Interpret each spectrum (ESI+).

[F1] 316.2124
316.212, 55 (precursor)
184.170, 1
128.107, 5 (C7H14NO+)
123.117, 25 (C9H15+)
115.039, 3
102.091, 100 (C5H12NO+)
84.081, 4
81.070, 5 (C6H9+)
Call: C16H30NO5+; most likely C16H29NO5 as [M+H]+. No structure assigned. (p = 0.91). It comes off at 1.8 min.
Candidates for C16H29NO5 [M+H]+, with the chance of each: 0.11 COC(=O)CCC(=O)OCCN1C(C)(C)CC(O)CC1(C)C; 0.03 CC1(C)CC(OC(=O)CCCC(=O)O)CC(C)(C)N1CCO (in silico); 0.03 COC(=O)CCC(=O)OC1CC(C)(C)N(CCO)C(C)(C)C1 (in silico); 0.83 other

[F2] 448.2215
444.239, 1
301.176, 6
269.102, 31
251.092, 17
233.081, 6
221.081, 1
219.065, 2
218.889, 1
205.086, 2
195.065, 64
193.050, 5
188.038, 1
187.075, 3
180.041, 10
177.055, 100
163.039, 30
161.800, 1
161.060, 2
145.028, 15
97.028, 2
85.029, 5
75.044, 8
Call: Unknown. It comes off at 1.9 min.

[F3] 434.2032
255.122, 3
237.112, 7 (C13H17O4+)
227.092, 2
204.923, 2
191.851, 2
189.124, 3
181.086, 4
175.148, 8 (C13H19+)
163.075, 16 (C10H11O2+)
163.039, 13 (C9H7O3+)
137.060, 2
133.101, 2
131.049, 13 (C9H7O+)
127.039, 3
109.029, 2
107.049, 100 (C7H7O+)
97.029, 2
85.029, 3
Call: C19H32NO10+; most likely C19H28O10 as [M+NH4]+. No structure assigned. (p = 0.94). It comes off at 1.9 min.

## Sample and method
Organism: Cucumis melo
Instrument: Q Exactive
Material: stem 2
Treatment: Pseudomonas 1606 and 3610 together
Dataset: bacterized plants
